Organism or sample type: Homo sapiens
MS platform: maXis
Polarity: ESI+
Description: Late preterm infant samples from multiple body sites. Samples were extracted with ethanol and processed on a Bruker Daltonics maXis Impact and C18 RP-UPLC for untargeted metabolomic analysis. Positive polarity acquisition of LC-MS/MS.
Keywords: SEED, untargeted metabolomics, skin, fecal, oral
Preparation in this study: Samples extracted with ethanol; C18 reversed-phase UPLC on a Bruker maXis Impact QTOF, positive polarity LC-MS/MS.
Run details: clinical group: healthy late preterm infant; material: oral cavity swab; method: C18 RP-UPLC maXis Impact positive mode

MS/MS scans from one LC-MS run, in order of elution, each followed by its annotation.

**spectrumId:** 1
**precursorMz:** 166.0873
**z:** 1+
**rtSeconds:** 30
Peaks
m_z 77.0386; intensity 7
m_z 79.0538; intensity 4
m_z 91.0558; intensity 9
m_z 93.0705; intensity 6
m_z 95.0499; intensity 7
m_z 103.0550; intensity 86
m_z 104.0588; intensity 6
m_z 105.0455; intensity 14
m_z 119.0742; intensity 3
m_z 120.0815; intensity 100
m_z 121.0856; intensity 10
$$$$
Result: Putatively Phenylalanine (C9H11NO2, [M+H]+): NC(Cc1ccccc1)C(=O)O Stereochemistry is not determined.
Assigned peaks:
m/z 120.0815 C8H10N+ phenylalanine immonium
m/z 103.0550 C8H7+ (loss of CH5NO2)
m/z 95.0499 C6H7O+ (loss of C3H5NO)
m/z 93.0705 C7H9+ (loss of C2H3NO2)
m/z 91.0558 C7H7+ benzyl/tropylium
m/z 79.0538 C6H7+ (loss of C3H5NO2)

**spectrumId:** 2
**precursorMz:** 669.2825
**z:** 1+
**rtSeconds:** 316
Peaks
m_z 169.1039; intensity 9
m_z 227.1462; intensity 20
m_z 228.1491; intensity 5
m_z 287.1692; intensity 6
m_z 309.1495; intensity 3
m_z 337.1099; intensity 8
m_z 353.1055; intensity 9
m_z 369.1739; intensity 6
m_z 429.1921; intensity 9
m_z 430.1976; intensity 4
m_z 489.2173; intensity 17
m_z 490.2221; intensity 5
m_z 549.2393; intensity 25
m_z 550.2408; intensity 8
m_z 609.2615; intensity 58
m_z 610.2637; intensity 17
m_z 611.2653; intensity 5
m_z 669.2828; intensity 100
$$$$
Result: Ion C36H40F3N2O7+; neutral C36H39F3N2O7, RDBE 17; structure open.
Assigned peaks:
m/z 669.2828 C36H40F3N2O7+ precursor
m/z 609.2615 C34H36F3N2O5+ (loss of C2H4O2)
m/z 489.2173 C30H28F3N2O+ (loss of C6H12O6)

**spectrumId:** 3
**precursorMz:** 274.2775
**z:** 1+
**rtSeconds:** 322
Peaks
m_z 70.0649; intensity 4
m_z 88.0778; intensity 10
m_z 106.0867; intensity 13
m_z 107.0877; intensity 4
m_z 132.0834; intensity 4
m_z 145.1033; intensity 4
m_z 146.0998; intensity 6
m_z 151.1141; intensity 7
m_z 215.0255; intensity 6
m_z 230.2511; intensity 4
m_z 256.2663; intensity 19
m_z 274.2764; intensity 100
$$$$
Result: The ion is C16H36NO2+.
Ranked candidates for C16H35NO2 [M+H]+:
18% Lauryldiethanolamine, CCCCCCCCCCCCN(CCO)CCO
82% none of these
Assigned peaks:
m/z 274.2764 C16H36NO2+ precursor
m/z 256.2663 C16H34NO+ (loss of H2O)
m/z 106.0867 C4H12NO2+ (loss of C12H24)
m/z 88.0778 C4H10NO+ (loss of C12H26O)
m/z 70.0649 C4H8N+

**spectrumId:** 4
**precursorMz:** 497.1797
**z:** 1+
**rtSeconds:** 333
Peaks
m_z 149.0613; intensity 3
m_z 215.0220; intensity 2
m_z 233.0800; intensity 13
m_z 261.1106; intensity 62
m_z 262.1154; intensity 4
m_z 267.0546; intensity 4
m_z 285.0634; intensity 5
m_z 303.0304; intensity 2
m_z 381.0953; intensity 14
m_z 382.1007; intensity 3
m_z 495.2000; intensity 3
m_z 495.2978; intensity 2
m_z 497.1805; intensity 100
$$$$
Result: Likely formula C25H30O9 ([M+Na]+, ion C25H30NaO9+). Likely class: Benzene and substituted derivatives.
Assigned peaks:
m/z 497.1805 C25H30NaO9+ precursor
m/z 381.0953 C19H18NaO7+ (loss of C6H12O2)
m/z 285.0634 C12H13O8+
m/z 149.0613 C9H9O2+

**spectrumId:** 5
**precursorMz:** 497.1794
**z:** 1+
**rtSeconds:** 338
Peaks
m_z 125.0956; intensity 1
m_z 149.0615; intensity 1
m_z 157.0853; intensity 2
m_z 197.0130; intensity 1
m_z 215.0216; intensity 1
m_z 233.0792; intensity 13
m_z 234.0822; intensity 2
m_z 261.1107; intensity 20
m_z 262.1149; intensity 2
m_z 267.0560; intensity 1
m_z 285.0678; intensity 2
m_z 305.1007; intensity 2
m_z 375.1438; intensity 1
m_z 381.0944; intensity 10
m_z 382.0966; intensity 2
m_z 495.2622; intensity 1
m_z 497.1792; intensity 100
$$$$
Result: Likely formula C25H30O9 ([M+Na]+, ion C25H30NaO9+). Likely class: Benzene and substituted derivatives.
Assigned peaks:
m/z 497.1792 C25H30NaO9+ precursor
m/z 381.0944 C19H18NaO7+ (loss of C6H12O2)
m/z 149.0615 C9H9O2+

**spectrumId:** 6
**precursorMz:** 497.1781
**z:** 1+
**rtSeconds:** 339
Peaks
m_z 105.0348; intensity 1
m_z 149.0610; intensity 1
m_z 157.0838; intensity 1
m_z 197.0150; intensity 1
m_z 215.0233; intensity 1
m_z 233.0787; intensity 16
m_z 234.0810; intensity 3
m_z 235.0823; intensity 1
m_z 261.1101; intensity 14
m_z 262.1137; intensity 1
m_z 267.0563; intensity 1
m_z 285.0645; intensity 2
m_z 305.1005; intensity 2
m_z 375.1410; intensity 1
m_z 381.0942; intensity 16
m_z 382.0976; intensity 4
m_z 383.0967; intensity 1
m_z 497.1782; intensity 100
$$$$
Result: Likely formula C25H30O9 ([M+Na]+, ion C25H30NaO9+). Likely class: Benzene and substituted derivatives.
Assigned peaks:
m/z 497.1782 C25H30NaO9+ precursor
m/z 381.0942 C19H18NaO7+ (loss of C6H12O2)
m/z 157.0838 C6H14NaO3+
m/z 149.0610 C9H9O2+

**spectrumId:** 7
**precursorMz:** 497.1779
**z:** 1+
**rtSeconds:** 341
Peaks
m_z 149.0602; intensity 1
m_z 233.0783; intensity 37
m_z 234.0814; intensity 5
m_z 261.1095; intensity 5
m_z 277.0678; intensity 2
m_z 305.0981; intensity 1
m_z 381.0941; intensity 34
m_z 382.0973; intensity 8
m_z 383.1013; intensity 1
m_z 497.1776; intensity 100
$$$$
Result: Likely formula C25H30O9 ([M+Na]+, ion C25H30NaO9+).
Assigned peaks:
m/z 497.1776 C25H30NaO9+ precursor
m/z 381.0941 C19H18NaO7+ (loss of C6H12O2)
m/z 277.0678 C12H14NaO6+
m/z 233.0783 C11H14NaO4+

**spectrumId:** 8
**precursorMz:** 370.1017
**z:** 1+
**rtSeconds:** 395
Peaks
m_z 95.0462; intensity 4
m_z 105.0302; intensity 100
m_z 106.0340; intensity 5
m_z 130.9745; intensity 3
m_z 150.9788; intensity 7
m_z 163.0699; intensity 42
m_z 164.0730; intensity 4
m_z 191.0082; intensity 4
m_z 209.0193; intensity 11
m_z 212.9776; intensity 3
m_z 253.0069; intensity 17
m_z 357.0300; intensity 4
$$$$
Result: Formula C16H17F2N3O3S ([M+H]+), rings plus double bonds: 9. No structure assigned.
Assigned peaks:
m/z 253.0069 C10H6FN2O3S+ (loss of C6H12FN)
m/z 150.9788 C3HF2N2OS+
m/z 105.0302 C2H5N2O3+

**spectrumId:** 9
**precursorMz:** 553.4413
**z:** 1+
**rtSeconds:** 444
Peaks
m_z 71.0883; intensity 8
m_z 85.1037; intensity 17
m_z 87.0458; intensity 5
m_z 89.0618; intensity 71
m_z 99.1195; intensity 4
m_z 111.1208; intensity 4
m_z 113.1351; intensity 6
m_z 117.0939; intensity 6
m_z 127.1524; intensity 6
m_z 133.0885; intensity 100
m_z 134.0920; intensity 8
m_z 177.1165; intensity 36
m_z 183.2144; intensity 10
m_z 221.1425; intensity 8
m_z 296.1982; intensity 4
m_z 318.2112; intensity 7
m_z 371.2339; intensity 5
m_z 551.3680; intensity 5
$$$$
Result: The ion is C28H61N2O8+. This ion alone may not settle the call.
Assigned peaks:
m/z 87.0458 C4H7O2+

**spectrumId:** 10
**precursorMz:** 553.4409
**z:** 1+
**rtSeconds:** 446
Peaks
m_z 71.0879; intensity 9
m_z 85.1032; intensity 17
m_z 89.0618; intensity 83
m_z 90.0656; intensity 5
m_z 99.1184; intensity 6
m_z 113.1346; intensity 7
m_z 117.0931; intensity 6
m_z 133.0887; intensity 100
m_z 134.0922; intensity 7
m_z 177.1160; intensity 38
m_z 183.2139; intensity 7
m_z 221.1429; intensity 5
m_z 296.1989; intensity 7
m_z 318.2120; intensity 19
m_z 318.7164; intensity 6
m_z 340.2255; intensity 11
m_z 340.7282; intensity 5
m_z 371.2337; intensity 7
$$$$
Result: The ion is C28H61N2O8+. This ion alone may not settle the call.
Assigned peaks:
m/z 117.0931 C6H13O2+
m/z 113.1346 C8H17+
m/z 99.1184 C7H15+
m/z 85.1032 C6H13+

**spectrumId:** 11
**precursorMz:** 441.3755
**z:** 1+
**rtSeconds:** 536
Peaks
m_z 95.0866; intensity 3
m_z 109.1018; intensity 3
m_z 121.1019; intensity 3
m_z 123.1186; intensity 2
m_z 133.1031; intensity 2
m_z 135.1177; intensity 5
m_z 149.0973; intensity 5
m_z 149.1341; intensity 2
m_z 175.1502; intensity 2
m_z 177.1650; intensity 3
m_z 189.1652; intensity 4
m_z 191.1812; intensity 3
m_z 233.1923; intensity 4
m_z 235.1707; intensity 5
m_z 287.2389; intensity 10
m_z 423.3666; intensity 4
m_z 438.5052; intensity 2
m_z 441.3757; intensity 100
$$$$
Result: Formula C30H48O2, ion [M+H]+. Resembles 11-oxo-alpha-amyrin (CC1CCC2(C)CCC3(C)C(=CC(=O)C4C5(C)CCC(O)C(C)(C)C5CCC43C)C2C1C) but not peak for peak; possibly an isomer.
Assigned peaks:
m/z 441.3757 C30H49O2+ precursor
m/z 423.3666 C30H47O+ (loss of H2O)
m/z 287.2389 C20H31O+ (loss of C10H18O)
m/z 235.1707 C15H23O2+
m/z 233.1923 C16H25O+
m/z 191.1812 C14H23+
m/z 189.1652 C14H21+
m/z 177.1650 C13H21+
m/z 175.1502 C13H19+
m/z 149.1341 C11H17+
m/z 149.0973 C10H13O+
m/z 135.1177 C10H15+
m/z 133.1031 C10H13+
m/z 123.1186 C9H15+
m/z 121.1019 C9H13+
m/z 109.1018 C8H13+
m/z 95.0866 C7H11+

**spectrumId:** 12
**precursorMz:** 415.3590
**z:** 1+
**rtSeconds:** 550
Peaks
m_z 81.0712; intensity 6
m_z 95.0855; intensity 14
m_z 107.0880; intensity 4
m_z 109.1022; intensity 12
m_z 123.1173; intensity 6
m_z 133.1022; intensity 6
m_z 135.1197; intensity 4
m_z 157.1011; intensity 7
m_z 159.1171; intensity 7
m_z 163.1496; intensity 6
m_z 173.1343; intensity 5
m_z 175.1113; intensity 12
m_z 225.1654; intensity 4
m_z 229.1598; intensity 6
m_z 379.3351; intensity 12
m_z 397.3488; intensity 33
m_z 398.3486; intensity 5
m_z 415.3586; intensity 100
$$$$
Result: Level 3: related to the [M+H]+ ion of 7-Oxocholesterol, CC(C)CCCC(C)C1CCC2C3C(=O)C=C4CC(O)CCC4(C)C3CCC12C, with +CH2 (+14.0157 Da). 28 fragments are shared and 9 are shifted. So [M+H]+ of C28H46O2. Reads as one more CH2 (methylated form or homolog). The scaffold is a hypothesis.
Assigned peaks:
m/z 415.3586 C28H47O2+ precursor
m/z 397.3488 C28H45O+ (loss of H2O)
m/z 379.3351 C28H43+ (loss of 2 H2O)
m/z 229.1598 C16H21O+ (loss of C12H26O)
m/z 225.1654 C17H21+ (loss of C11H26O2)
m/z 175.1113 C12H15O+
m/z 173.1343 C13H17+
m/z 163.1496 C12H19+
m/z 159.1171 C12H15+
m/z 157.1011 C12H13+
m/z 133.1022 C10H13+
m/z 123.1173 C9H15+
m/z 109.1022 C8H13+
m/z 95.0855 C7H11+
m/z 81.0712 C6H9+
